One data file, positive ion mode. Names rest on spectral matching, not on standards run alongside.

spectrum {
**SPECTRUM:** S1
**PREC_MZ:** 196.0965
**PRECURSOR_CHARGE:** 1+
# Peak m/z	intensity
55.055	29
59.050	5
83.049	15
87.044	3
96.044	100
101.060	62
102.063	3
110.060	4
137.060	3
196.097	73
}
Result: The ion is C10H14NO3+. Estimated probability 0.99. tR 0.4 min.
Peak assignments: 196.097 = C10H14NO3+ precursor; 101.060 = C5H9O2+ (C5H5NO lost); 96.044 = C5H6NO+ (C5H8O2 lost); 83.049 = C5H7O+ (C5H7NO2 lost); 59.050 = C3H7O+ (C7H7NO2 lost); 55.055 = C4H7+ (C6H7NO3 lost)

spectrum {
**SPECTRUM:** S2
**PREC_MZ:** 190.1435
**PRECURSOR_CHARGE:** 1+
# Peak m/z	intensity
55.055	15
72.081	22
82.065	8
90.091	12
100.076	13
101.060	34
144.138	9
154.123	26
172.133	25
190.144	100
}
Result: C9H20NO3+; most likely C9H19NO3 as [M+H]+. No structure assigned. Estimated probability 0.99. tR 0.4 min.
Peak assignments: 190.144 = C9H20NO3+ precursor; 172.133 = C9H18NO2+ (H2O lost); 154.123 = C9H16NO+ (2 H2O lost); 144.138 = C8H18NO+ (CH2O2 lost); 101.060 = C5H9O2+ (C4H11NO lost); 100.076 = C5H10NO+ (C4H10O2 lost); 90.091 = C4H12NO+ (C5H8O2 lost); 82.065 = C5H8N+ (C4H12O3 lost); 72.081 = C4H10N+ (C5H10O3 lost); 55.055 = C4H7+ (C5H13NO3 lost)
Candidates for C9H19NO3 [M+H]+, with the chance of each: 0.08 CC(O)C(C)NCCCCC(=O)O (in silico); 0.07 5-(4-hydroxybutylamino)pentanoic acid, O=C(O)CCCCNCCCCO; 0.85 none of these

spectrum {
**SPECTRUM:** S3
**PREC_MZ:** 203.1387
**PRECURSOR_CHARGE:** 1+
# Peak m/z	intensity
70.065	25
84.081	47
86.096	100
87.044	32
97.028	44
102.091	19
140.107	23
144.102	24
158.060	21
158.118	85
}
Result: The ion is C9H19N2O3+. Estimated probability 0.97. tR 0.4 min.
Peak assignments: 158.118 = C8H16NO2+ (CH3NO lost); 144.102 = C7H14NO2+ (C2H5NO lost); 140.107 = C8H14NO+ (CH5NO2 lost); 102.091 = C5H12NO+ (C4H7NO2 lost); 97.028 = C5H5O2+ (C4H14N2O lost); 87.044 = C4H7O2+ (C5H12N2O lost); 86.096 = C5H12N+ (C4H7NO3 lost); 84.081 = C5H10N+ (C4H9NO3 lost); 70.065 = C4H8N+ (C5H11NO3 lost)

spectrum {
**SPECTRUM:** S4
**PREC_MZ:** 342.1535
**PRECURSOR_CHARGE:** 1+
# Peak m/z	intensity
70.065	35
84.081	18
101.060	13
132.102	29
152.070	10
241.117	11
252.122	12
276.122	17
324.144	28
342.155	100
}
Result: Formula C16H23NO7 ([M+H]+), rings plus double bonds: 6. No structure assigned. tR 0.4 min.
Peak assignments: 342.155 = C16H24NO7+ precursor; 324.144 = C16H22NO6+ (H2O lost); 276.122 = C15H18NO4+ (CH6O3 lost); 252.122 = C13H18NO4+ (C3H6O3 lost); 152.070 = C8H10NO2+ (C8H14O5 lost); 132.102 = C6H14NO2+; 101.060 = C5H9O2+; 84.081 = C5H10N+; 70.065 = C4H8N+

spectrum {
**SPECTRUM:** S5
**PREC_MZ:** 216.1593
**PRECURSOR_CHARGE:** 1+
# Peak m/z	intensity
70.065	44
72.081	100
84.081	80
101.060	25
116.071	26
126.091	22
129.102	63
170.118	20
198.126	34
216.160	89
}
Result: C11H22NO3+; most likely C11H21NO3 as [M+H]+. No structure assigned. Estimated probability 0.92. tR 0.4 min.
Peak assignments: 216.160 = C11H22NO3+ precursor; 170.118 = C9H16NO2+ (C2H6O lost); 126.091 = C7H12NO+ (C4H10O2 lost); 116.071 = C5H10NO2+ (C6H12O lost); 101.060 = C5H9O2+ (C6H13NO lost); 84.081 = C5H10N+ (C6H12O3 lost); 72.081 = C4H10N+ (C7H12O3 lost); 70.065 = C4H8N+ (C7H14O3 lost)

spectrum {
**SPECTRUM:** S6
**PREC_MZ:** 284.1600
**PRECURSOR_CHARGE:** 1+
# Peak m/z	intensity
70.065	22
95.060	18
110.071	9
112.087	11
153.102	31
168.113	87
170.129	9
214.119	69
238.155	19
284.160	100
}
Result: The ion is C13H22N3O4+. Likely class: Carboxylic acids and derivatives. Estimated probability 1.00. tR 0.4 min.
Peak assignments: 284.160 = C13H22N3O4+ precursor; 238.155 = C12H20N3O2+ (CH2O2 lost); 214.119 = C9H16N3O3+ (C4H6O lost); 170.129 = C8H16N3O+ (C5H6O3 lost); 168.113 = C8H14N3O+ (C5H8O3 lost); 153.102 = C8H13N2O+ (C5H9NO3 lost); 112.087 = C5H10N3+ (C8H12O4 lost); 110.071 = C5H8N3+ (C8H14O4 lost); 95.060 = C5H7N2+ (C8H15NO4 lost); 70.065 = C4H8N+

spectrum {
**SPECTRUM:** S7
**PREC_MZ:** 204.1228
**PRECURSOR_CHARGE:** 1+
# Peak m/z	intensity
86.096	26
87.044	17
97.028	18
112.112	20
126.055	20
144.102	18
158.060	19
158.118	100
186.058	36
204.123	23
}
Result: The ion is C9H18NO4+. Likely class: Carboxylic acids and derivatives. Estimated probability 1.00. tR 0.4 min.
Peak assignments: 204.123 = C9H18NO4+ precursor; 158.118 = C8H16NO2+ (CH2O2 lost); 144.102 = C7H14NO2+ (C2H4O2 lost); 126.055 = C6H8NO2+ (C3H10O2 lost); 112.112 = C7H14N+ (C2H4O4 lost); 97.028 = C5H5O2+ (C4H13NO2 lost); 87.044 = C4H7O2+ (C5H11NO2 lost); 86.096 = C5H12N+ (C4H6O4 lost)

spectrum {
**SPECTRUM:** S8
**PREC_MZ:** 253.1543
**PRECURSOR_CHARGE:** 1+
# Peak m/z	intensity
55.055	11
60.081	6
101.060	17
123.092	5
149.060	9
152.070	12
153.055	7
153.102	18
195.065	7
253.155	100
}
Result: Ion formula probably C13H21N2O3+. Estimated probability 0.76. tR 0.4 min.
Peak assignments: 253.155 = C13H21N2O3+ precursor; 153.102 = C8H13N2O+ (C5H8O2 lost); 153.055 = C8H9O3+ (C5H12N2 lost); 152.070 = C8H10NO2+ (C5H11NO lost); 149.060 = C9H9O2+ (C4H12N2O lost); 123.092 = C7H11N2+ (C6H10O3 lost); 101.060 = C5H9O2+ (C8H12N2O lost); 60.081 = C3H10N+ (C10H11NO3 lost); 55.055 = C4H7+ (C9H14N2O3 lost)

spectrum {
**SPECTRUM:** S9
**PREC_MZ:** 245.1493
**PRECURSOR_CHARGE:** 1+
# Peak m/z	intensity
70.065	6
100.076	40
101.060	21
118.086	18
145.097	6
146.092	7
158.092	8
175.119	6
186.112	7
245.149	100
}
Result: C11H21N2O4+; most likely C11H20N2O4 as [M+H]+. No structure assigned. Estimated probability 0.81. tR 0.5 min.
Peak assignments: 245.149 = C11H21N2O4+ precursor; 186.112 = C9H16NO3+ (C2H5NO lost); 145.097 = C6H13N2O2+ (C5H8O2 lost); 118.086 = C5H12NO2+ (C6H9NO2 lost); 101.060 = C5H9O2+ (C6H12N2O2 lost); 100.076 = C5H10NO+ (C6H11NO3 lost); 70.065 = C4H8N+ (C7H13NO4 lost)

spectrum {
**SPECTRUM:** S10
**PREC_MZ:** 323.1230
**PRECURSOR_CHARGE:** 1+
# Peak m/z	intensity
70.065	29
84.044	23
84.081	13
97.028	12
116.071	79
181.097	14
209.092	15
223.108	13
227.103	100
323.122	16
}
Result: Level 4: C15H18N2O6 | [M+H]+. tR 0.5 min.
Peak assignments: 323.122 = C15H19N2O6+ precursor; 227.103 = C10H15N2O4+ (C5H4O2 lost); 223.108 = C11H15N2O3+ (C4H4O3 lost); 209.092 = C10H13N2O3+ (C5H6O3 lost); 181.097 = C9H13N2O2+ (C6H6O4 lost); 116.071 = C5H10NO2+; 97.028 = C5H5O2+; 84.081 = C5H10N+; 84.044 = C4H6NO+; 70.065 = C4H8N+

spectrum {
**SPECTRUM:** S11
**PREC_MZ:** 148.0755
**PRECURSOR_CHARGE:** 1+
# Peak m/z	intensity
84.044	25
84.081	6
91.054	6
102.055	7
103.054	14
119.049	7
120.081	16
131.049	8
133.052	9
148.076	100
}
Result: The ion is C9H10NO+. Possibly formed in the source. Estimated probability 1.00. tR 0.5 min.
Peak assignments: 148.076 = C9H10NO+ precursor; 133.052 = C8H7NO+•; 131.049 = C9H7O+ (NH3 lost); 120.081 = C8H10N+ (CO lost); 119.049 = C8H7O+ (CH3N lost); 103.054 = C8H7+ (CH3NO lost); 91.054 = C7H7+ (C2H3NO lost); 84.044 = C4H6NO+ (C5H4 lost)

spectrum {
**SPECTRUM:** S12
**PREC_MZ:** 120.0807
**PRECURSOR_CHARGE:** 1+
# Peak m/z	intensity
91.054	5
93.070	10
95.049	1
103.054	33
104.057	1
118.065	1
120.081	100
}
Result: The ion is C8H10N+. Estimated probability 1.00. tR 0.5 min.
Peak assignments: 120.081 = C8H10N+ precursor; 103.054 = C8H7+ (NH3 lost); 93.070 = C7H9+ (HCN lost); 91.054 = C7H7+ (CH3N lost)

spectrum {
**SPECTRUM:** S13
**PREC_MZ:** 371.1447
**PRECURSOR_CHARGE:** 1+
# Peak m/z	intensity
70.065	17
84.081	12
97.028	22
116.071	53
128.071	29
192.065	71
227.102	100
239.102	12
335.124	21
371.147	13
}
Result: The ion is C16H23N2O8+. Likely class: Carboxylic acids and derivatives. Estimated probability 1.00. tR 0.5 min.
Peak assignments: 371.147 = C16H23N2O8+ precursor; 335.124 = C16H19N2O6+ (2 H2O lost); 239.102 = C11H15N2O4+ (C5H8O4 lost); 227.102 = C10H15N2O4+ (C6H8O4 lost); 192.065 = C10H10NO3+ (C6H13NO5 lost); 128.071 = C6H10NO2+; 116.071 = C5H10NO2+; 97.028 = C5H5O2+; 84.081 = C5H10N+; 70.065 = C4H8N+

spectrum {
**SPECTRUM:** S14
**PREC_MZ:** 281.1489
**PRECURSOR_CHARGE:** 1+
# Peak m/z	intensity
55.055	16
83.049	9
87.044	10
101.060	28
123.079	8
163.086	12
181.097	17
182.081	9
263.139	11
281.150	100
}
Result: The ion is C14H21N2O4+. This ion alone may not settle the call. Estimated probability 0.94. tR 0.5 min.
Peak assignments: 281.150 = C14H21N2O4+ precursor; 263.139 = C14H19N2O3+ (H2O lost); 182.081 = C9H12NO3+ (C5H9NO lost); 181.097 = C9H13N2O2+ (C5H8O2 lost); 163.086 = C9H11N2O+ (C5H10O3 lost); 101.060 = C5H9O2+ (C9H12N2O2 lost); 87.044 = C4H7O2+ (C10H14N2O2 lost); 83.049 = C5H7O+ (C9H14N2O3 lost); 55.055 = C4H7+

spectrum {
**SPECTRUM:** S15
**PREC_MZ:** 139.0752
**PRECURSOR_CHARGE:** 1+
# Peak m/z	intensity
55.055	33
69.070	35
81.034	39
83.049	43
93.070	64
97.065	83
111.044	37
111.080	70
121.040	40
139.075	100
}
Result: C8H11O2+; most likely C8H10O2 as [M+H]+. No structure assigned. Estimated probability 0.91. tR 0.5 min.
Peak assignments: 139.075 = C8H11O2+ precursor; 111.080 = C7H11O+ (CO lost); 111.044 = C6H7O2+ (C2H4 lost); 97.065 = C6H9O+ (C2H2O lost); 93.070 = C7H9+ (CH2O2 lost); 83.049 = C5H7O+ (C3H4O lost); 81.034 = C5H5O+ (C3H6O lost); 69.070 = C5H9+ (C3H2O2 lost); 55.055 = C4H7+ (C4H4O2 lost)

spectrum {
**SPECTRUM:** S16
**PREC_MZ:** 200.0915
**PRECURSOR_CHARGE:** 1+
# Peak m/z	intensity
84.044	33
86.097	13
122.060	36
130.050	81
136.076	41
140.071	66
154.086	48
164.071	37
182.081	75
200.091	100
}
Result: The ion is C9H14NO4+. Estimated probability 1.00. tR 0.5 min.
Peak assignments: 200.091 = C9H14NO4+ precursor; 182.081 = C9H12NO3+ (H2O lost); 164.071 = C9H10NO2+ (2 H2O lost); 154.086 = C8H12NO2+ (CH2O2 lost); 140.071 = C7H10NO2+ (C2H4O2 lost); 136.076 = C8H10NO+ (CH2O2 + H2O lost); 130.050 = C5H8NO3+ (C4H6O lost); 122.060 = C7H8NO+ (C2H6O3 lost); 86.097 = C5H12N+ (C4H2O4 lost); 84.044 = C4H6NO+ (C5H8O3 lost)

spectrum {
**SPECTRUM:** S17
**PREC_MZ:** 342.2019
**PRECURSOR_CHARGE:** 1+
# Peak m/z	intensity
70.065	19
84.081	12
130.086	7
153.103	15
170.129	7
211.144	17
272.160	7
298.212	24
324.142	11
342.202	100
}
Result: Ion formula probably C16H28N3O5+. Estimated probability 0.80. tR 0.5 min.
Peak assignments: 342.202 = C16H28N3O5+ precursor; 298.212 = C15H28N3O3+ (CO2 lost); 272.160 = C12H22N3O4+ (C4H6O lost); 211.144 = C11H19N2O2+ (C5H9NO3 lost); 170.129 = C8H16N3O+ (C8H12O4 lost); 153.103 = C8H13N2O+ (C8H15NO4 lost); 130.086 = C6H12NO2+; 84.081 = C5H10N+; 70.065 = C4H8N+

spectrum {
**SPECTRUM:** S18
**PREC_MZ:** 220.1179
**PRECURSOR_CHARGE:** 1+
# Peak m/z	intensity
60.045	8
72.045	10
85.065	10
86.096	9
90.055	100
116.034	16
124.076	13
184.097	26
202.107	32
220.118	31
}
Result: Putatively pantothenic acid (C9H17NO5, [M+H]+): CC(C)(CO)C(O)C(=O)NCCC(=O)O. tR 0.5 min.
Peak assignments: 220.118 = C9H18NO5+ precursor; 202.107 = C9H16NO4+ (H2O lost); 184.097 = C9H14NO3+ (2 H2O lost); 124.076 = C7H10NO+ (C2H8O4 lost); 116.034 = C4H6NO3+ (C5H12O2 lost); 90.055 = C3H8NO2+ (C6H10O3 lost); 86.096 = C5H12N+ (C4H6O5 lost); 85.065 = C5H9O+ (C4H9NO4 lost); 72.045 = C3H6NO+ (C6H12O4 lost)

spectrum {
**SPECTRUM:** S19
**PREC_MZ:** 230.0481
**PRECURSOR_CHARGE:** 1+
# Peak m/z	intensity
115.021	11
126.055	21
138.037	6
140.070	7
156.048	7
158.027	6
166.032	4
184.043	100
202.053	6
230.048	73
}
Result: C9H12NO4S+; most likely C9H11NO4S as [M+H]+. No structure assigned. Likely class: Carboxylic acids and derivatives. Estimated probability 0.76. tR 0.5 min.
Peak assignments: 230.048 = C9H12NO4S+ precursor; 202.053 = C8H12NO3S+ (CO lost); 184.043 = C8H10NO2S+ (CH2O2 lost); 158.027 = C6H8NO2S+ (C3H4O2 lost); 156.048 = C7H10NOS+ (C2H2O3 lost); 140.070 = C7H10NO2+ (C2H2O2S lost); 138.037 = C7H8NS+ (C2H4O4 lost); 126.055 = C6H8NO2+ (C3H4O2S lost); 115.021 = C5H7OS+ (C4H5NO3 lost)
Candidates for C9H11NO4S [M+H]+, with the chance of each: 0.07 CC1=C(C)C(=O)N(C(CS)C(=O)O)C1=O (in silico); 0.05 CC1=C(O)C(=O)C2(C)SCC(C(=O)O)N12; 0.88 none of these

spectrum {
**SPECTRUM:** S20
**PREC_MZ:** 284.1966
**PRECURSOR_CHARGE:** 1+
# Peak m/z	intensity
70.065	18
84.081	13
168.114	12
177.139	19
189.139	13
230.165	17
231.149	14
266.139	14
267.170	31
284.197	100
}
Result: Ion formula probably C14H26N3O3+. Estimated probability 0.69. tR 0.6 min.
Peak assignments: 284.197 = C14H26N3O3+ precursor; 267.170 = C14H23N2O3+ (NH3 lost); 231.149 = C14H19N2O+ (2 H2O + NH3 lost); 230.165 = C14H20N3+ (3 H2O lost); 189.139 = C12H17N2+ (C2H9NO3 lost); 177.139 = C11H17N2+ (C3H9NO3 lost); 168.114 = C8H14N3O+ (C6H12O2 lost); 84.081 = C5H10N+; 70.065 = C4H8N+

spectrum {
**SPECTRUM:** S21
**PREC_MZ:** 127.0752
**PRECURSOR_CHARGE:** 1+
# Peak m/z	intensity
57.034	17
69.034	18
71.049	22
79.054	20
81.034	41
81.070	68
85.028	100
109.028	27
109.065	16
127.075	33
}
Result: The ion is C7H11O2+. Estimated probability 1.00. tR 0.6 min.
Peak assignments: 127.075 = C7H11O2+ precursor; 109.065 = C7H9O+ (H2O lost); 85.028 = C4H5O2+ (C3H6 lost); 81.070 = C6H9+ (CH2O2 lost); 81.034 = C5H5O+ (C2H6O lost); 79.054 = C6H7+ (CH4O2 lost); 71.049 = C4H7O+ (C3H4O lost); 69.034 = C4H5O+ (C3H6O lost); 57.034 = C3H5O+ (C4H6O lost)

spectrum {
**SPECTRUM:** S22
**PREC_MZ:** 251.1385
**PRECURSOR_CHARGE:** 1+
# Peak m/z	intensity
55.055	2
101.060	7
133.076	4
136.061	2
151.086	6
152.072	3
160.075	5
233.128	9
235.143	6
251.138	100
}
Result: The ion is C13H19N2O3+. Estimated probability 0.98. tR 0.6 min.
Peak assignments: 251.138 = C13H19N2O3+ precursor; 233.128 = C13H17N2O2+ (H2O lost); 160.075 = C10H10NO+ (C3H9NO2 lost); 152.072 = C8H10NO2+ (C5H9NO lost); 151.086 = C8H11N2O+ (C5H8O2 lost); 133.076 = C8H9N2+ (C5H10O3 lost); 101.060 = C5H9O2+ (C8H10N2O lost); 55.055 = C4H7+ (C9H12N2O3 lost)

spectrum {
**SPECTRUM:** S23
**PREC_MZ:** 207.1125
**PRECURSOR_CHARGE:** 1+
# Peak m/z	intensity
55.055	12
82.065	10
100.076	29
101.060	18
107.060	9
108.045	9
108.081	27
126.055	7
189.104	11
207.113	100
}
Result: The ion is C11H15N2O2+. Estimated probability 0.97. tR 0.6 min.
Peak assignments: 207.113 = C11H15N2O2+ precursor; 126.055 = C6H8NO2+ (C5H7N lost); 108.081 = C7H10N+ (C4H5NO2 lost); 108.045 = C6H6NO+ (C5H9NO lost); 107.060 = C6H7N2+ (C5H8O2 lost); 101.060 = C5H9O2+ (C6H6N2 lost); 100.076 = C5H10NO+ (C6H5NO lost); 82.065 = C5H8N+ (C6H7NO2 lost); 55.055 = C4H7+ (C7H8N2O2 lost)

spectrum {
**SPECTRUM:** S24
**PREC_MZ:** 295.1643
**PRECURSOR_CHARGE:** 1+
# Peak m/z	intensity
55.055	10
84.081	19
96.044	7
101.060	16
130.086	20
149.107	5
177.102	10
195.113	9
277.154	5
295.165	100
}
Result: Ion formula probably C15H23N2O4+. Estimated probability 0.78. tR 0.6 min.
Peak assignments: 295.165 = C15H23N2O4+ precursor; 277.154 = C15H21N2O3+ (H2O lost); 195.113 = C10H15N2O2+ (C5H8O2 lost); 177.102 = C10H13N2O+ (C5H10O3 lost); 149.107 = C9H13N2+ (C6H10O4 lost); 130.086 = C6H12NO2+ (C9H11NO2 lost); 101.060 = C5H9O2+ (C10H14N2O2 lost); 96.044 = C5H6NO+ (C10H17NO3 lost); 84.081 = C5H10N+; 55.055 = C4H7+

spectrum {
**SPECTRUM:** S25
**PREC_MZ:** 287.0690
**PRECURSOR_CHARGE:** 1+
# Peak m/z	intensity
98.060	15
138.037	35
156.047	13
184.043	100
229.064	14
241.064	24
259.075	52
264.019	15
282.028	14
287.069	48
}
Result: The ion is C11H15N2O5S+. Estimated probability 0.99. tR 0.6 min.
Peak assignments: 287.069 = C11H15N2O5S+ precursor; 259.075 = C10H15N2O4S+ (CO lost); 241.064 = C10H13N2O3S+ (CH2O2 lost); 229.064 = C9H13N2O3S+ (C2H2O2 lost); 184.043 = C8H10NO2S+ (C3H5NO3 lost); 156.047 = C7H10NOS+ (C4H5NO4 lost); 138.037 = C7H8NS+ (C4H7NO5 lost); 98.060 = C5H8NO+ (C6H7NO4S lost)

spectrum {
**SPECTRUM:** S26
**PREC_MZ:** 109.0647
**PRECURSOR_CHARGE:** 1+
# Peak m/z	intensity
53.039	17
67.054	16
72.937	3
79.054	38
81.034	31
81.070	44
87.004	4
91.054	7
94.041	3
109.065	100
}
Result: The ion is C7H9O+. Estimated probability 1.00. tR 0.7 min.
Peak assignments: 109.065 = C7H9O+ precursor; 91.054 = C7H7+ (H2O lost); 81.070 = C6H9+ (CO lost); 81.034 = C5H5O+ (C2H4 lost); 79.054 = C6H7+ (CH2O lost); 67.054 = C5H7+ (C2H2O lost); 53.039 = C4H5+ (C3H4O lost)

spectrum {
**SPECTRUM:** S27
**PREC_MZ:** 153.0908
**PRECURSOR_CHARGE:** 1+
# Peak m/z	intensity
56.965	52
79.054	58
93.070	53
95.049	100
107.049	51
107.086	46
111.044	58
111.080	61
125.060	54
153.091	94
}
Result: The ion is C9H13O2+. Estimated probability 1.00. tR 0.7 min.
Peak assignments: 153.091 = C9H13O2+ precursor; 125.060 = C7H9O2+ (C2H4 lost); 111.080 = C7H11O+ (C2H2O lost); 111.044 = C6H7O2+ (C3H6 lost); 107.086 = C8H11+ (CH2O2 lost); 107.049 = C7H7O+ (C2H6O lost); 95.049 = C6H7O+ (C3H6O lost); 93.070 = C7H9+ (C2H4O2 lost); 79.054 = C6H7+ (C3H6O2 lost)

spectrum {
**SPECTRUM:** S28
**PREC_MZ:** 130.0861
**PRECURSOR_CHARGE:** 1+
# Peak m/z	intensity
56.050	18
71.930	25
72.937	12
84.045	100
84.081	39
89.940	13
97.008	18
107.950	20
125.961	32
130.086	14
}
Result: The ion is C6H12NO2+. Estimated probability 0.99. tR 0.7 min.
Peak assignments: 130.086 = C6H12NO2+ precursor; 84.081 = C5H10N+ (CH2O2 lost); 84.045 = C4H6NO+ (C2H6O lost); 56.050 = C3H6N+ (C3H6O2 lost)

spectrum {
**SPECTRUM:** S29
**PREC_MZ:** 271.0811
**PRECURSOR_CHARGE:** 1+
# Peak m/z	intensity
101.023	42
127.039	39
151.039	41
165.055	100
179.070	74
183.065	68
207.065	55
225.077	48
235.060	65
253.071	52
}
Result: C12H15O7+ fits the precursor and fragments; [M+H]+ of C12H14O7. Structure not assigned. tR 0.8 min.
Peak assignments: 253.071 = C12H13O6+ (H2O lost); 235.060 = C12H11O5+ (2 H2O lost); 207.065 = C11H11O4+ (CH2O2 + H2O lost); 183.065 = C9H11O4+ (C3H4O3 lost); 179.070 = C10H11O3+ (C2H4O4 lost); 165.055 = C9H9O3+ (C3H6O4 lost); 151.039 = C8H7O3+ (C4H8O4 lost); 127.039 = C6H7O3+ (C6H8O4 lost); 101.023 = C4H5O3+ (C8H10O4 lost)

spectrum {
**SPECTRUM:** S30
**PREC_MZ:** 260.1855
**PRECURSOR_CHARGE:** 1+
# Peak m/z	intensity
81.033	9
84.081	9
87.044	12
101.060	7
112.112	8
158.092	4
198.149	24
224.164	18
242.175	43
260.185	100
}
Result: The ion is C13H26NO4+. Estimated probability 1.00. tR 0.8 min.
Peak assignments: 260.185 = C13H26NO4+ precursor; 242.175 = C13H24NO3+ (H2O lost); 224.164 = C13H22NO2+ (2 H2O lost); 198.149 = C11H20NO2+ (C2H6O2 lost); 112.112 = C7H14N+ (C6H12O4 lost); 101.060 = C5H9O2+ (C8H17NO2 lost); 87.044 = C4H7O2+ (C9H19NO2 lost); 84.081 = C5H10N+ (C8H16O4 lost); 81.033 = C5H5O+ (C8H21NO3 lost)

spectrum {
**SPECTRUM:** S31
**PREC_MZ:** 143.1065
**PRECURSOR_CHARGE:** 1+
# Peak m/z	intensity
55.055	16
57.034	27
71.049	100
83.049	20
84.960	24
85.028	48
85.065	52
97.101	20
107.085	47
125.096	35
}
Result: The ion is C8H15O2+. Estimated probability 1.00. tR 0.8 min.
Peak assignments: 125.096 = C8H13O+ (H2O lost); 107.085 = C8H11+ (2 H2O lost); 97.101 = C7H13+ (CH2O2 lost); 85.065 = C5H9O+ (C3H6O lost); 85.028 = C4H5O2+ (C4H10 lost); 83.049 = C5H7O+ (C3H8O lost); 71.049 = C4H7O+ (C4H8O lost); 57.034 = C3H5O+ (C5H10O lost); 55.055 = C4H7+ (C4H8O2 lost)

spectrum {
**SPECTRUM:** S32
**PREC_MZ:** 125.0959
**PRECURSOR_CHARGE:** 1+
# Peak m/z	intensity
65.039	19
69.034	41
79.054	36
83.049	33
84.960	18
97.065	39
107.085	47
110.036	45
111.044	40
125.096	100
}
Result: The ion is C8H13O+. Estimated probability 1.00. tR 0.8 min.
Peak assignments: 125.096 = C8H13O+ precursor; 107.085 = C8H11+ (H2O lost); 97.065 = C6H9O+ (C2H4 lost); 83.049 = C5H7O+ (C3H6 lost); 79.054 = C6H7+ (C2H6O lost); 69.034 = C4H5O+ (C4H8 lost); 65.039 = C5H5+ (C3H8O lost)

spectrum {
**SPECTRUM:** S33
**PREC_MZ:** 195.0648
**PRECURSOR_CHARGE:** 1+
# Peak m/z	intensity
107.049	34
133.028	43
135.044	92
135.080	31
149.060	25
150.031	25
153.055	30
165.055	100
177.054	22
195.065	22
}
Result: Best formula C10H10O4 as [M+H]+; not identified further. tR 0.8 min.
Peak assignments: 195.065 = C10H11O4+ precursor; 177.054 = C10H9O3+ (H2O lost); 165.055 = C9H9O3+ (CH2O lost); 153.055 = C8H9O3+ (C2H2O lost); 150.031 = C8H6O3+•; 149.060 = C9H9O2+ (CH2O2 lost); 135.044 = C8H7O2+ (C2H4O2 lost); 133.028 = C8H5O2+ (C2H6O2 lost); 107.049 = C7H7O+ (C3H4O3 lost)

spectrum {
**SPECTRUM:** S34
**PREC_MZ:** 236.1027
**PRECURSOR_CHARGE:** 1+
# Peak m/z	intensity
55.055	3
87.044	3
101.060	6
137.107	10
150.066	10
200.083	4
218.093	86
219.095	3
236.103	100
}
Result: C11H14N3O3+; most likely C11H13N3O3 as [M+H]+. No structure assigned. Estimated probability 0.86. tR 0.8 min.
Peak assignments: 236.103 = C11H14N3O3+ precursor; 218.093 = C11H12N3O2+ (H2O lost); 200.083 = C11H10N3O+ (2 H2O lost); 150.066 = C7H8N3O+ (C4H6O2 lost); 137.107 = C8H13N2+ (C3HNO3 lost); 101.060 = C5H9O2+ (C6H5N3O lost)
Candidates for C11H13N3O3 [M+H]+, with the chance of each: 0.37 4-[(2-oxo-1,3-dihydrobenzimidazol-5-yl)amino]butanoic acid, O=C(O)CCCNc1ccc2[nH]c(=O)[nH]c2c1; 0.63 none of these

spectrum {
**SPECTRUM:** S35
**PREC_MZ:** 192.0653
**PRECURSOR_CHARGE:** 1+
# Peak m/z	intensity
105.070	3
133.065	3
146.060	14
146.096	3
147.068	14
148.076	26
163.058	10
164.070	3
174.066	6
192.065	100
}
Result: C10H10NO3+; most likely C10H9NO3 as [M+H]+. No structure assigned. Estimated probability 0.90. tR 0.9 min.
Peak assignments: 192.065 = C10H10NO3+ precursor; 164.070 = C9H10NO2+ (CO lost); 148.076 = C9H10NO+ (CO2 lost); 147.068 = C9H9NO+•; 146.060 = C9H8NO+ (CH2O2 lost); 133.065 = C9H9O+ (CHNO2 lost); 105.070 = C8H9+ (C2HNO3 lost)

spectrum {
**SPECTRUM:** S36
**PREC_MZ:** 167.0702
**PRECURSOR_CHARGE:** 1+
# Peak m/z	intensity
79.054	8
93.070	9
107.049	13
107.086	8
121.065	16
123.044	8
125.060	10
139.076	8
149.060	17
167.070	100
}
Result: Formula only (level 4): ion C9H11O3+; adduct uncertain. tR 0.9 min.
Peak assignments: 167.070 = C9H11O3+ precursor; 149.060 = C9H9O2+ (H2O lost); 139.076 = C8H11O2+ (CO lost); 125.060 = C7H9O2+ (C2H2O lost); 123.044 = C7H7O2+ (C2H4O lost); 121.065 = C8H9O+ (CH2O2 lost); 107.049 = C7H7O+ (C2H4O2 lost); 93.070 = C7H9+ (C2H2O3 lost); 79.054 = C6H7+ (C3H4O3 lost)

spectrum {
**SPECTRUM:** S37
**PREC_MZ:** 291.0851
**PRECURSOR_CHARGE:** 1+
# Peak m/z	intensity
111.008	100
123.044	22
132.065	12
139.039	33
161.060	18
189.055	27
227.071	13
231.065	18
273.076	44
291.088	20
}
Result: C15H15O6+; most likely C15H14O6 as [M+H]+. No structure assigned. Estimated probability 0.88. tR 0.9 min.
Peak assignments: 291.088 = C15H15O6+ precursor; 273.076 = C15H13O5+ (H2O lost); 231.065 = C13H11O4+ (C2H4O2 lost); 227.071 = C14H11O3+ (CH2O2 + H2O lost); 189.055 = C11H9O3+ (C4H6O3 lost); 161.060 = C10H9O2+ (C5H6O4 lost); 139.039 = C7H7O3+ (C8H8O3 lost); 123.044 = C7H7O2+ (C8H8O4 lost); 111.008 = C5H3O3+ (C10H12O3 lost)

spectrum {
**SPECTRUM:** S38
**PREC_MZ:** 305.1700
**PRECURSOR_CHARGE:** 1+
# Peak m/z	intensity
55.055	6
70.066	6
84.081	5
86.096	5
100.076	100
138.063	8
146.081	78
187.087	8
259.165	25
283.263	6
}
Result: C13H25N2O6+; most likely C13H24N2O6 as [M+H]+. No structure assigned. Likely class: Carboxylic acids and derivatives. Estimated probability 0.97. tR 1.0 min.
Peak assignments: 259.165 = C12H23N2O4+ (CH2O2 lost); 187.087 = C11H11N2O+ (C2H14O5 lost); 146.081 = C6H12NO3+ (C7H13NO3 lost); 100.076 = C5H10NO+; 86.096 = C5H12N+; 84.081 = C5H10N+; 70.066 = C4H8N+; 55.055 = C4H7+
Candidates for C13H24N2O6 [M+H]+, with the chance of each: 0.05 CCC(C)C(NC(=O)C(NC(C)C(=O)O)C(C)O)C(=O)O (in silico); 0.05 CCC(C)C(NC(=O)C(C)NC(C(=O)O)C(C)O)C(=O)O (in silico); 0.90 none of these

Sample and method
Species: Homo sapiens
MS platform: Q Exactive
Preparation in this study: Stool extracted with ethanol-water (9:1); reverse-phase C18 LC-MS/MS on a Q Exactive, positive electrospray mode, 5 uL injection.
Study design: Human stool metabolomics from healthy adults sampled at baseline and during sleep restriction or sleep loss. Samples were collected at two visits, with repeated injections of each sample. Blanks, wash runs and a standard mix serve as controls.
Sample: material: stool; treatment: sleep restriction/sleep loss; method: C18 reverse phase, positive mode, Q Exactive; extract: ethanol-water (9:1); time: visit 2
Project: ONR Primary - Stool
Keywords: metabolomics, GNPS, Humans, Sleep
